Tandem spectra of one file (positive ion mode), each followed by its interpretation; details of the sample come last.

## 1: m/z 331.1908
strong (>30%): 331.1907 [precursor]
medium (5-30%): 145.0650 [C10H9O+] 163.0754 [C10H11O2+] 227.1441 [C16H19O+] 239.1792 [C18H23+ (C2H4O4 lost)] 267.1747 [C19H23O+ (CH2O2 + H2O lost)] 285.1857 [C19H25O2+ (CH2O2 lost)] 313.1801 [C20H25O3+ (H2O lost)]
weak (<5%): 109.1012 [C8H13+] 121.0649 [C8H9O+] 159.0805 [C11H11O+] 171.0808 [C12H11O+] 171.1167 [C13H15+] 185.0960 [C13H13O+] 203.1070 [C13H15O2+] 209.1337 [C16H17+] 211.1118 [C15H15O+] 252.1510 [C18H20O+•]
ID: The ion is C20H27O4+. (p = 1.00). Retention time: 207 s.

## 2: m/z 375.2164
strong (>30%): 357.2044 [C20H30NaO4+ (H2O lost)] 375.2163 [precursor]
medium (5-30%): 339.1934
weak (<5%): 95.0859 [C7H11+] 151.0757 [C9H11O2+] 169.0863 [C9H13O3+] 197.0804 [C10H13O4+] 250.1088 269.1911 [C19H25O+] 315.1962 [C20H27O3+ (H5NaO2 lost)] 357.1675
ID: C20H32NaO5+; most likely C20H32O5 as [M+Na]+. No structure assigned. (p = 0.94). Retention time: 207 s.
Structure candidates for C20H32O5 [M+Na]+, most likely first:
Prostaglandin E2, CCCCCC(O)C=CC1C(O)CC(=O)C1CC=CCCCC(=O)O, p=0.14
PGI2, CCCCCC(O)C=CC1C(O)CC2OC(=CCCCC(=O)O)CC21, p=0.11
CC1=CC(=O)CC(C)(O)C2C(O)CC(C)(O)C2C(=O)C(C(C)C)CC1, p=0.05
other, p=0.70

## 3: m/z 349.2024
strong (>30%): 257.1904 [C18H25O+ (C2H4O4 lost)] 285.1853 [C19H25O2+ (CH2O2 + H2O lost)] 331.1907 [C20H27O4+ (H2O lost)]
medium (5-30%): 159.1171 [C12H15+] 163.0753 [C10H11O2+] 171.1170 [C13H15+] 173.1324 [C13H17+] 215.1429 [C15H19O+] 217.1225 [C14H17O2+] 239.1796 [C18H23+] 267.1745 [C19H23O+ (CH6O4 lost)] 285.1234 303.1959 [C19H27O3+ (CH2O2 lost)] 313.1812 [C20H25O3+ (2 H2O lost)] 349.2022 [precursor]
weak (<5%): 229.1230 [C15H17O2+] 257.1298
ID: The ion is C20H29O5+. (p = 1.00). Retention time: 208 s.

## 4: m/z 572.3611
strong (>30%): 136.0758 [C8H10NO+] 165.0547 [C9H9O3+] 182.0814 [C9H12NO3+]
medium (5-30%): 159.1174 [C12H15+] 161.1328 [C12H17+] 199.1485 [C15H19+] 319.2425 [C24H31+] 337.2523 [C24H33O+] 355.2638 [C24H35O2+] 518.3270 [C33H44NO4+ (3 H2O lost)] 536.3390 [C33H46NO5+ (2 H2O lost)]
weak (<5%): 81.0700 [C6H9+] 123.0441 [C7H7O2+] 185.1326 [C14H17+] 227.1431 [C16H19O+] 373.2732
ID: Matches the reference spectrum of Tyr-CA. Formula C33H49NO7, ion [M+H]+, structure c1cc(O)ccc1CC(NC(=O)CCC(C)C1CCC2C3C(O)CC4CC(O)CCC4(C)C3CC(O)C12C)C(=O)O. Ambiguous: Tyr-aMCA (CC(CCC(=O)NC(Cc1ccc(O)cc1)C(=O)O)C1CCC2C3C(O)C(O)C4CC(O)CCC4(C)C3CCC12C) fits too. Retention time: 216 s.

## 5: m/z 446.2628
strong (>30%): 349.2102 [C17H30N2NaO4+ (C5H7NO lost)] 446.2628 [precursor]
medium (5-30%): 236.1260 [C11H19NNaO3+] 303.2045 [C16H28N2NaO2+]
weak (<5%): 218.1153 [C11H17NNaO2+] 331.1999 [C17H28N2NaO3+]
ID: C22H37N3NaO5+; most likely C22H37N3O5 as [M+Na]+. No structure assigned. (p = 0.93). Retention time: 217 s.

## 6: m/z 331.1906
strong (>30%): 267.1747 [C19H23O+ (CH2O2 + H2O lost)] 313.1801 [C20H25O3+ (H2O lost)] 331.1905 [precursor]
medium (5-30%): 81.0701 [C6H9+] 107.0858 [C8H11+] 121.1016 [C9H13+] 147.0803 [C10H11O+] 163.0757 [C10H11O2+] 173.0959 [C12H13O+] 197.0957 [C14H13O+] 203.1067 [C13H15O2+] 211.1124 [C15H15O+] 225.1278 [C16H17O+] 239.1795 [C18H23+ (C2H4O4 lost)] 277.1590 [C20H21O+ (3 H2O lost)] 285.1850 [C19H25O2+ (CH2O2 lost)] 295.1679 299.1387
ID: The ion is C20H27O4+. (p = 1.00). Retention time: 218 s.

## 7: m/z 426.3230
strong (>30%): 355.2637 [C24H35O2+ (H9NO3 lost)] 373.2742 [C24H37O3+ (2 H2O + NH3 lost)]
medium (5-30%): 213.1641 [C16H21+] 319.2423 337.2530 [C24H33O+ (H11NO4 lost)] 354.2513 372.2612
weak (<5%): 159.1168 [C12H15+] 245.1536
ID: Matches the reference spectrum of cholic acid. Formula C24H40O5, ion [M+NH4]+, structure CC12C(O)CC3C(C(O)CC4CC(O)CCC43C)C1CCC2C(C)CCC(=O)O. Stereochemistry is not determined. Retention time: 219 s.

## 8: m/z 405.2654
strong (>30%): 351.2322 [C24H31O2+ (3 H2O lost)] 369.2435 [C24H33O3+ (2 H2O lost)] 387.2538 [C24H35O4+ (H2O lost)]
medium (5-30%): 95.0855 [C7H11+] 223.1479 227.1435 [C16H19O+] 229.1586 [C16H21O+] 241.1589 [C17H21O+] 305.2266 [C23H29+] 323.2359 [C23H31O+ (CH6O4 lost)] 333.2220 [C24H29O+ (H8O4 lost)]
weak (<5%): 109.1011 [C8H13+] 175.1121 [C12H15O+] 197.1325 [C15H17+] 211.1492 [C16H19+] 213.1276 [C15H17O+] 315.2120 [C24H27+ (H10O5 lost)] 405.2659 [precursor]
ID: C24H37O5+; most likely C24H36O5 as [M+H]+. No structure assigned. Likely class: Steroids and steroid derivatives. (p = 0.84). Retention time: 220 s.
Structure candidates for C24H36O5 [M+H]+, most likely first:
12alpha-hydroxy-3,7-diketocholanic acid, CC(CCC(=O)O)C1CCC2C3C(=O)CC4CC(=O)CCC4(C)C3CC(O)C12C, p=0.15
3alpha,12alpha-Dihydroxy-6-oxo-5beta-chol-7-en-24-oic Acid, CC(CCC(=O)O)C1CCC2C3=CC(=O)C4CC(O)CCC4(C)C3CC(O)C21C, p=0.09
6,7-diketolithocholic acid, CC(CCC(=O)O)C1CCC2C3C(=O)C(=O)C4CC(O)CCC4(C)C3CCC12C, p=0.04
3alpha-Hydroxy-1,7-dioxo-5beta-cholan-24-oic Acid, CC(CCC(=O)O)C1CCC2C3C(=O)CC4CC(O)CC(=O)C4(C)C3CCC12C, p=0.04
2beta,3beta-Dihydroxy-6-oxo-5alpha-chol-7-en-24-oic acid, CC(CCC(=O)O)C1CCC2C3=CC(=O)C4CC(O)C(O)CC4(C)C3CCC21C, p=0.03
other, p=0.65

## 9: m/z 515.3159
strong (>30%): 126.0220 [C2H8NO3S+] 309.2583 [C23H33+] 337.2531 355.2638 [C24H35O2+] 480.2787 [C26H42NO5S+ (H2O + NH3 lost)] 498.2889 [C26H44NO6S+ (NH3 lost)]
medium (5-30%): 145.1013 [C11H13+] 147.1173 [C11H15+] 149.1329 319.2426 462.2693 [C26H40NO4S+ (2 H2O + NH3 lost)] 469.2527
weak (<5%): 209.1318 213.1642 [C16H21+] 215.1801 227.1437 [C16H19O+] 227.1783
ID: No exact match. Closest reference: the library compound, CC(CCC(=O)O)C1CCC2C3C(O)CC4CC(NCCS(=O)(=O)O)CCC4(C)C3CC(O)C12C ([M+NH4]+ 533.3255), shifted by -18.0106 (-H2O). That gives C26H47N2O6S+. The formula is firmer than the structure. Retention time: 221 s.

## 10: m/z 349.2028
strong (>30%): 257.1903 [C18H25O+ (C2H4O4 lost)]
medium (5-30%): 159.1172 [C12H15+] 171.1171 [C13H15+] 173.1328 [C13H17+] 217.1226 [C14H17O2+] 239.1799 [C18H23+] 285.1854 [C19H25O2+ (CH2O2 + H2O lost)] 331.1910 [C20H27O4+ (H2O lost)] 349.2063
weak (<5%): 215.1430 [C15H19O+] 236.1254 303.1960 [C19H27O3+ (CH2O2 lost)]
ID: C20H29O5+; most likely C20H28O5 as [M+H]+. No structure assigned. (p = 0.93). Retention time: 222 s.
Structure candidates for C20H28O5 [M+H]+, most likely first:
Gibberellin A14, C=C1CC23CC1CCC2C1(C)CCC(O)C(C)(C(=O)O)C1C3C(=O)O, p=0.31
other, p=0.69

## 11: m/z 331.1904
strong (>30%): 109.1015 [C8H13+] 147.1169 [C11H15+] 157.1015 [C12H13+] 193.1228 [C12H17O2+] 203.1070 [C13H15O2+] 239.1798 [C18H23+ (C2H4O4 lost)] 267.1746 [C19H23O+ (CH2O2 + H2O lost)] 285.1854 [C19H25O2+ (CH2O2 lost)] 331.1905 [precursor]
medium (5-30%): 107.0858 [C8H11+] 117.0702 [C9H9+] 153.0908 [C9H13O2+] 155.0858 [C12H11+] 163.0756 [C10H11O2+] 211.1486 [C16H19+] 225.1283 [C16H17O+] 228.0485 313.1782
ID: The ion is C20H27O4+. (p = 1.00) Possibly an in-source product of scan 10. Retention time: 225 s.

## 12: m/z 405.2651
strong (>30%): 209.1325 [C16H17+] 323.2372 [C23H31O+ (CH6O4 lost)] 333.2211 [C24H29O+ (H8O4 lost)] 351.2325 [C24H31O2+ (3 H2O lost)] 369.2430 [C24H33O3+ (2 H2O lost)] 387.2536 [C24H35O4+ (H2O lost)]
medium (5-30%): 119.0857 [C9H11+] 145.1009 [C11H13+] 199.1487 [C15H19+] 213.1642 [C16H21+] 223.1494 227.1435 [C16H19O+] 229.1597 [C16H21O+] 241.1598 [C17H21O+] 295.2066 [C21H27O+] 307.2067 [C22H27O+ (C2H10O4 lost)] 311.2012 [C21H27O2+ (C3H10O3 lost)] 341.2487 [C23H33O2+ (CH2O2 + H2O lost)]
ID: The ion is C24H37O5+. (p = 1.00). Retention time: 226 s.

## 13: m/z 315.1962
strong (>30%): 209.1328 [C16H17+] 251.1797 [C19H23+ (CH2O2 + H2O lost)] 297.1853 [C20H25O2+ (H2O lost)]
medium (5-30%): 143.0857 [C11H11+] 167.0857 [C13H11+] 173.1328 [C13H17+] 197.1326 [C15H17+] 227.1439 [C16H19O+ (C4H8O2 lost)] 237.1271 [C17H17O+ (C3H10O2 lost)] 269.1901 [C19H25O+ (CH2O2 lost)] 315.1952 [precursor]
weak (<5%): 95.0857 [C7H11+] 111.0442 [C6H7O2+] 145.1012 [C11H13+] 159.1170 [C12H15+] 181.1010 [C14H13+] 187.1122 [C13H15O+] 213.1277 [C15H17O+]
ID: The ion is C20H27O3+. (p = 1.00). Retention time: 226 s.

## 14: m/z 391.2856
strong (>30%): 149.0235 [C8H5O3+] 355.2634 [C24H35O2+ (2 H2O lost)]
medium (5-30%): 95.0856 [C7H11+] 145.1011 [C11H13+] 159.1172 [C12H15+] 161.1325 [C12H17+] 167.0342 [C8H7O4+] 213.1640 [C16H21+] 337.2534 [C24H33O+ (3 H2O lost)] 373.2745 [C24H37O3+ (H2O lost)]
weak (<5%): 81.0702 [C6H9+] 105.0703 [C8H9+] 119.0857 [C9H11+] 147.1169 [C11H15+] 173.1332 [C13H17+] 175.1483 [C13H19+] 199.1482 [C15H19+] 319.2443
ID: The ion is C24H39O4+. Likely class: Steroids and steroid derivatives. (p = 1.00). Retention time: 228 s.

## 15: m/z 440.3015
strong (>30%): 387.2534 [C24H35O4+ (2 H2O + NH3 lost)]
medium (5-30%): 333.2217 351.2321 [C24H31O2+ (H11NO4 lost)] 369.2429 [C24H33O3+ (H9NO3 lost)]
ID: C24H42NO6+; most likely C24H38O6 as [M+NH4]+. No structure assigned. Likely class: Steroids and steroid derivatives. (p = 0.97). Retention time: 228 s.
Structure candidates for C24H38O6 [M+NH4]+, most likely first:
CC(CCC(=O)O)C1CCC2C3C(O)CC4CC(O)CCC4(C)C3C(=O)C(O)C12C, p=0.10
CC(CCC(=O)O)C1CCC2C3C(=O)C(O)C4CC(O)CCC4(C)C3CC(O)C12C, p=0.08
Monoketocholic acid, CC(CCC(=O)O)C1CCC2C3C(O)CC4CC(O)CC(=O)C4(C)C3CC(O)C12C, p=0.04
CC(CCC(=O)O)C1CCC2C3C(O)CC4CC(=O)C(O)CC4(C)C3CC(O)C12C, p=0.03
other, p=0.75

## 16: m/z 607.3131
strong (>30%): 166.0864 [C9H12NO2+] 180.1021 [C10H14NO2+] 291.1708 [C16H23N2O3+] 301.1553 [C17H21N2O3+] 303.1702 [C17H23N2O3+]
medium (5-30%): 100.0758 [C5H10NO+] 124.0759 [C7H10NO+] 148.0760 [C9H10NO+] 245.1295 [C14H17N2O2+] 273.1599 [C16H21N2O2+] 287.1395 [C16H19N2O3+] 305.1505 [C16H21N2O4+] 345.1452 [C18H21N2O5+] 346.1535 347.1608 [C18H23N2O5+] 359.1622 [C19H23N2O5+] 470.2274 [C25H32N3O6+] 482.2284 [C26H32N3O6+]
ID: C33H43N4O7+; most likely C33H42N4O7 as [M+H]+. No structure assigned. Likely class: Tetrapyrroles and derivatives. (p = 0.96). Retention time: 229 s.

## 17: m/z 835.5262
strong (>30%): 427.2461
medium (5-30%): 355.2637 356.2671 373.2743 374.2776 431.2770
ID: Not annotated. Retention time: 229 s.

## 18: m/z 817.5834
strong (>30%): 355.2636 [C24H35O2+] 373.2742 [C24H37O3+]
medium (5-30%): 159.1170 [C12H15+] 161.1327 [C12H17+] 319.2424 [C24H31+] 337.2530 [C24H33O+]
weak (<5%): 147.1170 [C11H15+] 173.1327 [C13H17+]
ID: The ion is C48H81O10+. Likely class: Steroids and steroid derivatives. (p = 1.00). Retention time: 230 s.
Structure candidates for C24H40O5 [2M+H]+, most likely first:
Muricholic acid, CC(CCC(=O)O)C1CCC2C3C(O)C(O)C4CC(O)CCC4(C)C3CCC12C, p=0.30
3a,4b,7a-trihydroxy-5b-cholanoic acid, CC(CCC(=O)O)C1CCC2C3C(O)CC4C(O)C(O)CCC4(C)C3CCC12C, p=0.03
other, p=0.67

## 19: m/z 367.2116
strong (>30%): 107.0857 [C8H11+] 149.0963 [C10H13O+] 167.1068 [C10H15O2+] 303.1955 [C19H27O3+ (CH2O2 + H2O lost)] 367.2069
medium (5-30%): 87.0443 [C4H7O2+] 93.0699 [C7H9+] 95.0857 [C7H11+] 115.0390 [C5H7O3+] 121.1014 [C9H13+] 155.1071 [C9H15O2+] 181.0861 [C10H13O3+] 189.1641 [C14H21+] 207.1746 [C14H23O+] 219.1386 [C14H19O2+] 286.1890 321.2076 [C19H29O4+ (CH2O2 lost)] 349.2013 [C20H29O5+ (H2O lost)]
ID: Ion formula probably C20H31O6+. This ion alone may not settle the call. (p = 0.87). Retention time: 232 s.

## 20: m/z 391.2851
strong (>30%): 149.0236 [C8H5O3+] 159.1171 [C12H15+] 355.2638 [C24H35O2+ (2 H2O lost)]
medium (5-30%): 81.0701 [C6H9+] 95.0857 [C7H11+] 105.0700 [C8H9+] 109.1013 [C8H13+] 133.1015 [C10H13+] 135.1170 [C10H15+] 145.1013 [C11H13+] 147.1170 [C11H15+] 161.1328 [C12H17+] 173.1328 [C13H17+] 199.1482 [C15H19+] 213.1641 [C16H21+] 319.2425 [C24H31+ (H8O4 lost)] 337.2529 [C24H33O+ (3 H2O lost)] 373.2744 [C24H37O3+ (H2O lost)]
ID: C24H39O4+; most likely C24H38O4 as [M+H]+. No structure assigned. Likely class: Steroids and steroid derivatives. (p = 0.79). Retention time: 234 s.
Structure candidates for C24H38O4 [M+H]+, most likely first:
CC(CCC(=O)O)C1CCC2C3CC(=O)C4CC(O)CCC4(C)C3CCC12C, p=0.09
3beta,7beta-Dihydroxychol-5-en-24-oic Acid, CC(CCC(=O)O)C1CCC2C3C(O)C=C4CC(O)CCC4(C)C3CCC12C, p=0.05
other, p=0.86

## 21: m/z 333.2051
strong (>30%): 159.1171 [C12H15+] 227.1799 [C17H23+] 241.1956 [C18H25+ (C2H4O4 lost)] 269.1902 [C19H25O+ (CH2O2 + H2O lost)] 287.2009 [C19H27O2+ (CH2O2 lost)] 315.1953 [C20H27O3+ (H2O lost)] 333.2062 [precursor]
medium (5-30%): 95.0856 [C7H11+] 105.0702 [C8H9+] 107.0858 [C8H11+] 133.1013 [C10H13+] 185.1327 [C14H17+] 211.1489 [C16H19+] 251.1797 [C19H23+ (CH6O4 lost)] 270.1947 297.1856 [C20H25O2+ (2 H2O lost)] 298.1892 316.1987
ID: C20H29O4+; most likely C20H28O4 as [M+H]+. No structure assigned. (p = 0.92). Retention time: 235 s.

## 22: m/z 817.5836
strong (>30%): 355.2636 [C24H35O2+] 373.2742 [C24H37O3+]
medium (5-30%): 147.1170 [C11H15+] 159.1170 [C12H15+] 161.1327 [C12H17+] 173.1326 [C13H17+] 319.2424 [C24H31+] 337.2530 [C24H33O+]
weak (<5%): 109.1013 [C8H13+] 135.1169 [C10H15+] 199.1485 [C15H19+] 213.1640 [C16H21+]
ID: The ion is C48H81O10+. Likely class: Steroids and steroid derivatives. (p = 1.00). Retention time: 236 s.
Structure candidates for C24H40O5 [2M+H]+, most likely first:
Muricholic acid, CC(CCC(=O)O)C1CCC2C3C(O)C(O)C4CC(O)CCC4(C)C3CCC12C, p=0.30
other, p=0.70

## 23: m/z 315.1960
strong (>30%): 251.1798 [C19H23+ (CH2O2 + H2O lost)] 269.1904 [C19H25O+ (CH2O2 lost)]
medium (5-30%): 175.1120 [C12H15O+] 195.1170 [C15H15+] 209.1330 [C16H17+] 213.1275 [C15H17O+] 297.1855 [C20H25O2+ (H2O lost)] 315.1960 [precursor]
weak (<5%): 189.1277 [C13H17O+] 223.1486 [C17H19+ (C3H8O3 lost)] 279.1755 [C20H23O+ (2 H2O lost)]
ID: The ion is C20H27O3+. Likely class: Prenol lipids. (p = 1.00). Retention time: 238 s.

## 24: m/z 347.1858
strong (>30%): 133.0649 [C9H9O+] 255.1748 [C18H23O+ (C2H4O4 lost)] 301.1803 [C19H25O3+ (CH2O2 lost)] 329.1752 [C20H25O4+ (H2O lost)]
medium (5-30%): 173.0968 [C12H13O+] 199.1116 [C14H15O+] 227.1799 [C17H23+] 273.1859 [C18H25O2+ (C2H2O3 lost)] 283.1699 [C19H23O2+ (CH2O2 + H2O lost)] 347.1846 [precursor]
ID: C20H27O5+; most likely C20H26O5 as [M+H]+. No structure assigned. (p = 0.93). Retention time: 239 s.

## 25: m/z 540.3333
strong (>30%): 104.0530 [C4H10NS+] 150.0586 [C5H12NO2S+]
medium (5-30%): 133.0319 [C5H9O2S+] 159.1172 [C12H15+] 319.2434 337.2536 456.3110 [C28H42NO4+ (CH8O2S lost)] 486.3039 [C29H44NO3S+ (3 H2O lost)] 504.3149 [C29H46NO4S+ (2 H2O lost)]
weak (<5%): 147.1171 [C11H15+] 161.1332 [C12H17+]
ID: C29H50NO6S+; most likely C29H49NO6S as [M+H]+. No structure assigned. (p = 0.98). Retention time: 242 s.

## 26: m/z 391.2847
strong (>30%): 159.1170 [C12H15+] 355.2635 [C24H35O2+ (2 H2O lost)] 373.2740 [C24H37O3+ (H2O lost)]
medium (5-30%): 81.0701 [C6H9+] 95.0856 [C7H11+] 105.0700 [C8H9+] 107.0856 [C8H11+] 131.0856 [C10H11+] 133.1012 [C10H13+] 145.1013 [C11H13+] 147.1169 [C11H15+] 161.1326 [C12H17+] 173.1327 [C13H17+] 199.1483 [C15H19+] 213.1639 [C16H21+] 319.2422 [C24H31+ (H8O4 lost)] 337.2528 [C24H33O+ (3 H2O lost)] 391.2844 [precursor]
ID: C24H39O4+; most likely C24H38O4 as [M+H]+. No structure assigned. Likely class: Steroids and steroid derivatives. (p = 0.81). Retention time: 244 s.
Structure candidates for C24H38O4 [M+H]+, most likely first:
CC(CCC(=O)O)C1CCC2C3CC(=O)C4CC(O)CCC4(C)C3CCC12C, p=0.09
3beta,7beta-Dihydroxychol-5-en-24-oic Acid, CC(CCC(=O)O)C1CCC2C3C(O)C=C4CC(O)CCC4(C)C3CCC12C, p=0.05
other, p=0.86

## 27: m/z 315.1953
strong (>30%): 149.0964 [C10H13O+] 227.1433 [C16H19O+ (C4H8O2 lost)] 269.1904 [C19H25O+ (CH2O2 lost)] 315.1961 [precursor]
medium (5-30%): 147.0807 [C10H11O+] 171.0806 [C12H11O+] 175.1119 [C12H15O+] 187.1119 [C13H15O+] 199.1121 [C14H15O+] 213.1275 [C15H17O+] 237.1274 [C17H17O+ (C3H10O2 lost)] 251.1797 255.1382 [C17H19O2+ (C3H8O lost)] 297.1856 [C20H25O2+ (H2O lost)]
weak (<5%): 95.0855 [C7H11+] 189.1276 [C13H17O+] 209.1323 [C16H17+]
ID: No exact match. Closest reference: 9-hydroxy-1,4a-dimethyl-7-propan-2-yl-2,3,4,9,10,10a-hexahydrophenanthrene-1-carboxylic acid, CC(C)c1ccc2c(c1)C(O)CC1C(C)(C(=O)O)CCCC21C ([M+H-H2O]+ 299.2006), shifted by +15.9949 (+O). That gives C20H27O3+. Treat the relationship as a lead only. Retention time: 246 s.

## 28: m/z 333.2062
strong (>30%): 121.1014 [C9H13+] 145.1014 [C11H13+] 159.1172 [C12H15+] 241.1956 [C18H25+ (C2H4O4 lost)] 243.2112 [C18H27+ (C2H2O4 lost)] 269.1906 [C19H25O+ (CH2O2 + H2O lost)] 287.2010 [C19H27O2+ (CH2O2 lost)] 289.2166 [C19H29O2+ (CO2 lost)] 315.1960 [C20H27O3+ (H2O lost)] 333.2060 [precursor]
medium (5-30%): 95.0857 [C7H11+] 123.1169 [C9H15+] 135.1169 [C10H15+] 147.0806 [C10H11O+] 147.1170 [C11H15+] 163.1120 [C11H15O+] 185.1328 [C14H17+] 259.2059 [C18H27O+ (C2H2O3 lost)]
ID: C20H29O4+; most likely C20H28O4 as [M+H]+. No structure assigned. Likely class: Prenol lipids. (p = 0.79). Retention time: 246 s.

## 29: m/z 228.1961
strong (>30%): 81.0702 [C6H9+] 83.0858 [C6H11+] 95.0857 [C7H11+] 109.1014 [C8H13+] 175.1484 [C13H19+ (2 H2O + NH3 lost)] 193.1591 [C13H21O+ (H2O + NH3 lost)]
medium (5-30%): 93.0701 [C7H9+] 97.0650 [C6H9O+] 97.1014 [C7H13+] 111.0806 [C7H11O+] 119.0857 [C9H11+] 133.1014 [C10H13+ (C3H13NO2 lost)] 137.0963 147.1169 [C11H15+ (C2H11NO2 lost)] 151.1483 [C11H19+ (C2H7NO2 lost)] 185.1036 211.1695 [C13H23O2+ (NH3 lost)] 228.1963 [precursor]
ID: The ion is C13H26NO2+. Likely class: Fatty Acyls. (p = 1.00). Retention time: 248 s.

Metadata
Source: Mus musculus
MS platform: Q Exactive
Material: feces
Title: IHCair BSH mouse fecal QE
